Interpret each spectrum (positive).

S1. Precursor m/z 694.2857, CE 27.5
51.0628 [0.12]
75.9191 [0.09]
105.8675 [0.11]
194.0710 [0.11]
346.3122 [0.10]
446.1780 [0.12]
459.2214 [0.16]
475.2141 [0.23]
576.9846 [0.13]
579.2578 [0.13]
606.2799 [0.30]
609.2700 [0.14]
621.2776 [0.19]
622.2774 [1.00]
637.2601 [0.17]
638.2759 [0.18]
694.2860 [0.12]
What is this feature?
No annotation.

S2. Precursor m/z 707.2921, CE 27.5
110.0967 [0.10] "C7H12N+"
136.0758 [0.08] "C8H10NO+"
138.0912 [0.11] "C8H12NO+"
166.0864 [0.14] "C9H12NO2+"
237.1024 [0.15] "C15H13N2O+"
249.1022 [0.21] "C16H13N2O+"
265.0972 [0.14] "C16H13N2O2+"
267.1129 [0.08] "C16H15N2O2+"
277.0970 [0.15] "C17H13N2O2+"
278.1048 [0.08]
279.1123 [0.11] "C17H15N2O2+"
293.0923 [0.27] "C17H13N2O3+"
307.1070 [0.09]
339.1337 [0.15] "C19H19N2O4+"
351.0978 [0.12] "C19H15N2O5+"
397.1396 [0.17] "C21H21N2O6+"
472.1504 [0.15] "C26H22N3O6+"
524.2401 [0.09] "C28H34N3O7+"
550.2183 [1.00] "C29H32N3O8+"
551.2257 [0.41] "C26H35N2O11+"
568.2283 [0.30] "C29H34N3O9+"
657.2551 [0.15] "C35H37N4O9+"
What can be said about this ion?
C36H43N4O11+; most likely C36H42N4O11 as [M+H]+. No structure assigned.

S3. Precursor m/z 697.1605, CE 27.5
53.0395 [0.02]
55.0186 [0.01]
69.0343 [0.05] "C4H5O+"
81.0342 [0.05] "C5H5O+"
85.0290 [0.11] "C4H5O2+"
87.0083 [0.03]
97.0289 [0.05] "C5H5O2+"
99.0445 [0.01]
105.0187 [0.03]
109.0287 [0.05] "C6H5O2+"
121.0288 [0.02]
127.0391 [0.08] "C6H7O3+"
145.0496 [0.02]
153.0182 [0.05] "C7H5O4+"
159.0292 [0.02]
165.0182 [0.01]
208.0971 [0.02]
287.0548 [1.00] "C15H11O6+"
288.0575 [0.02]
319.1281 [0.01]
363.1564 [0.02]
449.1078 [0.14] "C21H21O11+"
What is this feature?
C30H33O19+; most likely C30H32O19 as [M+H]+. No structure assigned.
Ranked candidates for C30H32O19 [M+H]+: O=C(O)CC(=O)OCC1OC(OCC2OC(Oc3c(-c4ccc(O)cc4)oc4cc(O)cc(O)c4c3=O)C(O)C(O)C2O)C(O)C(O)C1O (in silico), p=0.09 | O=C(O)CC(=O)OCC1OC(Oc2c(-c3ccc(OC4OC(CO)C(O)C(O)C4O)cc3)oc3cc(O)cc(O)c3c2=O)C(O)C(O)C1O (in silico), p=0.04 | Kaempferol 3-(6''-malonylglucoside)-7-glucoside, O=C(O)CC(=O)OCC1OC(Oc2c(-c3ccc(O)cc3)oc3cc(OC4OC(CO)C(O)C(O)C4O)cc(O)c3c2=O)C(O)C(O)C1O, p=0.04 | not listed, p=0.83

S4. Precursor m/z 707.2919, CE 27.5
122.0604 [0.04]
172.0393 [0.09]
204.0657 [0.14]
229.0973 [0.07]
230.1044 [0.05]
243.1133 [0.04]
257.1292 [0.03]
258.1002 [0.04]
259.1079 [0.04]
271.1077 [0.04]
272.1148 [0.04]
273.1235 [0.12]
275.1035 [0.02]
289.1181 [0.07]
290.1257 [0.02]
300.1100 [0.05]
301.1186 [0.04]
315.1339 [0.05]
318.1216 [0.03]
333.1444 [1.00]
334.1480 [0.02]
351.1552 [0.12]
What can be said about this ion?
No confident match or formula.

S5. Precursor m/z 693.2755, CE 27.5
108.0812 [0.81] "C7H10N+"
136.0758 [1.00] "C8H10NO+"
138.0550 [0.08] "C7H8NO2+"
164.0705 [0.14] "C9H10NO2+"
237.1021 [0.10] "C15H13N2O+"
265.0970 [0.18] "C16H13N2O2+"
267.1126 [0.09] "C16H15N2O2+"
293.0918 [0.18] "C17H13N2O3+"
295.1076 [0.18] "C17H15N2O3+"
311.1021 [0.10]
321.0869 [0.15] "C18H13N2O4+"
339.0975 [0.71] "C18H15N2O5+"
371.1240 [0.14] "C19H19N2O6+"
389.1341 [0.20] "C19H21N2O7+"
478.1602 [0.12] "C25H24N3O7+"
480.1765 [0.13] "C25H26N3O7+"
511.1943 [0.15] "C23H31N2O11+"
615.2426 [0.07]
625.2291 [0.16] "C34H33N4O8+"
643.2393 [0.32] "C34H35N4O9+"
647.2725 [0.12] "C34H39N4O9+"
675.2651 [0.18] "C35H39N4O10+"
Best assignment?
C35H41N4O11+; most likely C35H40N4O11 as [M+H]+. No structure assigned.

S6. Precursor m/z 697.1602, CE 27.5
53.0393 [0.01]
55.0187 [0.01]
68.9977 [0.01]
69.0342 [0.04]
81.0342 [0.05] "C5H5O+"
85.0290 [0.07] "C4H5O2+"
87.0083 [0.03]
97.0288 [0.03]
99.0447 [0.02]
105.0187 [0.02]
109.0287 [0.04] "C6H5O2+"
121.0287 [0.02]
127.0391 [0.06] "C6H7O3+"
145.0494 [0.02]
153.0182 [0.03]
159.0287 [0.02]
165.0184 [0.01]
258.0526 [0.01]
287.0548 [1.00] "C15H11O6+"
288.0587 [0.01]
449.1079 [0.07] "C21H21O11+"
What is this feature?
C30H33O19+; most likely C30H32O19 as [M+H]+. No structure assigned.
Ranked candidates for C30H32O19 [M+H]+: O=C(O)CC(=O)OCC1OC(OCC2OC(Oc3c(-c4ccc(O)cc4)oc4cc(O)cc(O)c4c3=O)C(O)C(O)C2O)C(O)C(O)C1O (in silico), p=0.09 | O=C(O)CC(=O)OCC1OC(Oc2c(-c3ccc(OC4OC(CO)C(O)C(O)C4O)cc3)oc3cc(O)cc(O)c3c2=O)C(O)C(O)C1O (in silico), p=0.04 | Kaempferol 3-(6''-malonylglucoside)-7-glucoside, O=C(O)CC(=O)OCC1OC(Oc2c(-c3ccc(O)cc3)oc3cc(OC4OC(CO)C(O)C(O)C4O)cc(O)c3c2=O)C(O)C(O)C1O, p=0.04 | not listed, p=0.83

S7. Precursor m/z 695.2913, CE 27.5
108.0811 [0.57] "C7H10N+"
136.0757 [1.00] "C8H10NO+"
138.0913 [0.06] "C8H12NO+"
164.0709 [0.11] "C9H10NO2+"
225.1021 [0.07] "C14H13N2O+"
239.1170 [0.08]
253.0975 [0.07] "C15H13N2O2+"
267.1125 [0.12] "C16H15N2O2+"
295.1073 [0.09] "C17H15N2O3+"
297.1237 [0.10] "C17H17N2O3+"
313.1178 [0.49] "C17H17N2O4+"
341.1126 [0.40] "C18H17N2O5+"
373.1388 [0.52]
480.1761 [0.13] "C25H26N3O7+"
482.1920 [0.19] "C25H28N3O7+"
514.2182 [0.08] "C26H32N3O8+"
601.2651 [0.10]
617.2604 [0.19] "C33H37N4O8+"
627.2448 [0.12] "C34H35N4O8+"
645.2544 [0.38]
659.2656 [0.09]
677.2799 [0.21]
Which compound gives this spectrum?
C35H43N4O11+; most likely C35H42N4O11 as [M+H]+. No structure assigned.

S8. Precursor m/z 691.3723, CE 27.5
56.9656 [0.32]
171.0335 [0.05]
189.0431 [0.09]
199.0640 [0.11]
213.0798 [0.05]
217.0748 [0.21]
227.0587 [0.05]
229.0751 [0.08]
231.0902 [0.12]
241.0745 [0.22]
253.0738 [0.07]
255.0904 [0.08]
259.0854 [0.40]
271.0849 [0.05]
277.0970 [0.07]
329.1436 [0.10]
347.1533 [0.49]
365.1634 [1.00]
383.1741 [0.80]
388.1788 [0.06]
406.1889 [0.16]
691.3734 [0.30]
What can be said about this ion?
Not annotated.

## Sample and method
Study organism: Morus alba
Instrument: Q Exactive
Dataset: Reference metabolome of Morus alba, several tissues, redundant spectra removed
